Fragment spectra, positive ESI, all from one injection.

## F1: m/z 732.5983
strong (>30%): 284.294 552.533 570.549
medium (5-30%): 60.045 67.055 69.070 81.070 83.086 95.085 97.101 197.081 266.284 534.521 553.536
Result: [M+H]+ of HexCer 35:0;O3, C41H81NO9. Confidence 0.94. Retention 6.5 min.
Peaks: 60.045 = C2H6NO+; 67.055 = C5H7+; 69.070 = C5H9+; 81.070 = C6H9+; 83.086 = C6H11+; 95.085 = C7H11+; 97.101 = C7H13+; 197.081 = C10H13O4+; 266.284 = C18H36N+; 284.294 = C18H38NO+; 534.521 = C35H68NO2+; 552.533 = C35H70NO3+

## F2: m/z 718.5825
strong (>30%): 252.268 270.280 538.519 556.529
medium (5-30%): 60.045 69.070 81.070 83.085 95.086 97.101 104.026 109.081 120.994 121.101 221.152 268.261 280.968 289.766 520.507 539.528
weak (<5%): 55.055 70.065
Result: C40H80NO9+; most likely C40H79NO9 as [M+H]+. No structure assigned. Confidence 0.95. Retention 6.3 min.
Peaks: 55.055 = C4H7+; 60.045 = C2H6NO+; 69.070 = C5H9+; 70.065 = C4H8N+; 81.070 = C6H9+; 83.085 = C6H11+; 95.086 = C7H11+; 97.101 = C7H13+; 121.101 = C9H13+; 252.268 = C17H34N+; 270.280 = C17H36NO+; 520.507 = C34H66NO2+; 538.519 = C34H68NO3+; 556.529 = C34H70NO4+

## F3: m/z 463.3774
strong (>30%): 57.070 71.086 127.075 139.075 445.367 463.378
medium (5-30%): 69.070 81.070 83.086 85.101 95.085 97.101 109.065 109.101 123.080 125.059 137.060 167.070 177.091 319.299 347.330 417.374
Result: The ion is C29H51O4+. Confidence 0.98. Retention 6.1 min.
Peaks: 57.070 = C4H9+; 69.070 = C5H9+; 71.086 = C5H11+; 81.070 = C6H9+; 83.086 = C6H11+; 85.101 = C6H13+; 95.085 = C7H11+; 97.101 = C7H13+; 109.065 = C7H9O+; 109.101 = C8H13+; 123.080 = C8H11O+; 125.059 = C7H9O2+; 127.075 = C7H11O2+; 137.060 = C8H9O2+; 139.075 = C8H11O2+; 167.070 = C9H11O3+; 177.091 = C11H13O2+; 319.299 = C22H39O+; 347.330 = C24H43O+; 417.374 = C28H49O2+ (CH2O2 lost); 445.367 = C29H49O3+ (H2O lost); 463.378 = precursor

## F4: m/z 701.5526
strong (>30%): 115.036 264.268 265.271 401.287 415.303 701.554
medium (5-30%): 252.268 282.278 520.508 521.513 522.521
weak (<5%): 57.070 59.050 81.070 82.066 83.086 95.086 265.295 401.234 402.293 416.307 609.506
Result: Not annotated. Retention 6.5 min.

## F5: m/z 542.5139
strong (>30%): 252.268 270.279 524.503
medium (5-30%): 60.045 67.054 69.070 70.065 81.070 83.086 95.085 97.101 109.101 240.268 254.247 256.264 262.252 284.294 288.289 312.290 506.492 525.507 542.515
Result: C33H68NO4+; most likely C33H67NO4 as [M+H]+. No structure assigned. Likely class: Sphingolipids. Confidence 0.97. Retention 6.6 min.
Peaks: 60.045 = C2H6NO+; 67.054 = C5H7+; 69.070 = C5H9+; 70.065 = C4H8N+; 81.070 = C6H9+; 83.086 = C6H11+; 95.085 = C7H11+; 97.101 = C7H13+; 109.101 = C8H13+; 240.268 = C16H34N+; 252.268 = C17H34N+; 254.247 = C16H32NO+; 256.264 = C16H34NO+; 262.252 = C18H32N+; 270.279 = C17H36NO+; 284.294 = C18H38NO+; 288.289 = C17H38NO2+; 312.290 = C19H38NO2+; 506.492 = C33H64NO2+ (2 H2O lost); 524.503 = C33H66NO3+ (H2O lost); 542.515 = precursor

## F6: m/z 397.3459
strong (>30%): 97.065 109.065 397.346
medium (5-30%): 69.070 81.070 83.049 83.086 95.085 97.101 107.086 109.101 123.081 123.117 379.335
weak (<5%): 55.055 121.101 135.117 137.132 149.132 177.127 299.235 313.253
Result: C28H45O+; most likely C28H44O as [M+H]+. No structure assigned. Confidence 0.96. Retention 6.6 min.
Chance of each structure for C28H44O [M+H]+: Ergosta-4,24(28)-dien-3-one, C=C(CCC(C)C1CCC2C3CCC4=CC(=O)CCC4(C)C3CCC12C)C(C)C 30%; CCC(C=CCC1CCC2C3CCC4=CC(=O)CCC4(C)C3CCC12C)C(C)C 4%; none of these 66%
Peaks: 55.055 = C4H7+; 69.070 = C5H9+; 81.070 = C6H9+; 83.049 = C5H7O+; 83.086 = C6H11+; 95.085 = C7H11+; 97.065 = C6H9O+; 97.101 = C7H13+; 107.086 = C8H11+; 109.065 = C7H9O+; 109.101 = C8H13+; 123.081 = C8H11O+; 123.117 = C9H15+; 135.117 = C10H15+; 149.132 = C11H17+; 177.127 = C12H17O+; 313.253 = C22H33O+ (C6H12 lost); 379.335 = C28H43+ (H2O lost); 397.346 = precursor

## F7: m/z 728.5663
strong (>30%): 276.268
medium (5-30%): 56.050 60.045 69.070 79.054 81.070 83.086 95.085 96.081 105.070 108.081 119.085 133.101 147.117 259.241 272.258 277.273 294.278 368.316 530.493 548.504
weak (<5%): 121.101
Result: [M+H]+ of HexCer 35:2;O3, C41H77NO9. Confidence 0.95. Retention 6.4 min.
Peaks: 56.050 = C3H6N+; 60.045 = C2H6NO+; 69.070 = C5H9+; 79.054 = C6H7+; 81.070 = C6H9+; 83.086 = C6H11+; 95.085 = C7H11+; 96.081 = C6H10N+; 105.070 = C8H9+; 108.081 = C7H10N+; 119.085 = C9H11+; 121.101 = C9H13+; 133.101 = C10H13+; 147.117 = C11H15+; 259.241 = C19H31+; 272.258 = C16H34NO2+; 276.268 = C19H34N+; 294.278 = C19H36NO+; 368.316 = C22H42NO3+; 530.493 = C35H64NO2+; 548.504 = C35H66NO3+

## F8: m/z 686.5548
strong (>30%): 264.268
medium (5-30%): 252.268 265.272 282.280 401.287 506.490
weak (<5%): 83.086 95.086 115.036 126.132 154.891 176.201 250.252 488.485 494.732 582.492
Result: hexosylceramide; HexCer 18:1;O2/15:0; C39H75NO8; [M+H]+. Retention 6.3 min.
Peaks: 252.268 = C17H34N+; 264.268 = C18H34N+; 282.280 = C18H36NO+; 401.287 = C22H41O6+; 506.490 = C33H64NO2+

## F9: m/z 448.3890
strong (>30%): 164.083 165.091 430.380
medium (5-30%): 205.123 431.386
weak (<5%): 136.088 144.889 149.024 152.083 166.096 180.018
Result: Ion C27H50N3O2+; neutral C27H49N3O2, RDBE 5; structure open. Retention 6.5 min.
Peaks: 164.083 = C10H12O2+•; 165.091 = C10H13O2+; 205.123 = C13H17O2+; 430.380 = C27H48N3O+ (H2O lost)

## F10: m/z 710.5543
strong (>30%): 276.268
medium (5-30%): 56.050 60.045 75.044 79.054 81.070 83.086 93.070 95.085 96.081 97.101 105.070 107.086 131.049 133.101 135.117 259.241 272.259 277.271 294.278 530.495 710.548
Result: The ion is C41H76NO8+. Likely class: Sphingolipids. Confidence 1.00. Retention 6.4 min.
Peaks: 56.050 = C3H6N+; 60.045 = C2H6NO+; 75.044 = C3H7O2+; 79.054 = C6H7+; 81.070 = C6H9+; 83.086 = C6H11+; 93.070 = C7H9+; 95.085 = C7H11+; 96.081 = C6H10N+; 97.101 = C7H13+; 105.070 = C8H9+; 107.086 = C8H11+; 131.049 = C9H7O+; 133.101 = C10H13+; 135.117 = C10H15+; 259.241 = C19H31+; 272.259 = C16H34NO2+; 276.268 = C19H34N+; 294.278 = C19H36NO+; 530.495 = C35H64NO2+

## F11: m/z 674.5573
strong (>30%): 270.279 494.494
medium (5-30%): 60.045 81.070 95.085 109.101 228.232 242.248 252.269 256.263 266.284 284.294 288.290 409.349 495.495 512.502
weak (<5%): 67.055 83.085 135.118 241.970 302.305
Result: C38H76NO8+; most likely C38H75NO8 as [M+H]+. No structure assigned. Likely class: Sphingolipids. Confidence 0.97. Retention 6.3 min.
Peaks: 60.045 = C2H6NO+; 67.055 = C5H7+; 81.070 = C6H9+; 83.085 = C6H11+; 95.085 = C7H11+; 109.101 = C8H13+; 228.232 = C14H30NO+; 242.248 = C15H32NO+; 252.269 = C17H34N+; 256.263 = C16H34NO+; 266.284 = C18H36N+; 270.279 = C17H36NO+; 284.294 = C18H38NO+; 288.290 = C17H38NO2+; 302.305 = C18H40NO2+; 494.494 = C32H64NO2+; 512.502 = C32H66NO3+

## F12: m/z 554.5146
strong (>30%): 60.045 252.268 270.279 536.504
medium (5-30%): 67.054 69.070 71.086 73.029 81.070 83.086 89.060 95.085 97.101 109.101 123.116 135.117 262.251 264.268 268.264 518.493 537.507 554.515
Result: The ion is C34H68NO4+. Confidence 1.00. Retention 6.4 min.
Peaks: 60.045 = C2H6NO+; 67.054 = C5H7+; 69.070 = C5H9+; 71.086 = C5H11+; 73.029 = C3H5O2+; 81.070 = C6H9+; 83.086 = C6H11+; 95.085 = C7H11+; 97.101 = C7H13+; 109.101 = C8H13+; 123.116 = C9H15+; 135.117 = C10H15+; 252.268 = C17H34N+; 262.251 = C18H32N+; 264.268 = C18H34N+; 268.264 = C17H34NO+; 270.279 = C17H36NO+; 518.493 = C34H64NO2+ (2 H2O lost); 536.504 = C34H66NO3+ (H2O lost); 554.515 = precursor

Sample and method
Source given for the study: environmental samples
Acquired on: Q Exactive
Study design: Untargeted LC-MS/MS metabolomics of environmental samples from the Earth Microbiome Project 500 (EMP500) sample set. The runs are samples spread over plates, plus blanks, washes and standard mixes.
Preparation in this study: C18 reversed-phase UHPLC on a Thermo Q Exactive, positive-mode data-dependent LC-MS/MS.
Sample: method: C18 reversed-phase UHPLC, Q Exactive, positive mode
Study: EMP 500 Metabolomics
Keywords: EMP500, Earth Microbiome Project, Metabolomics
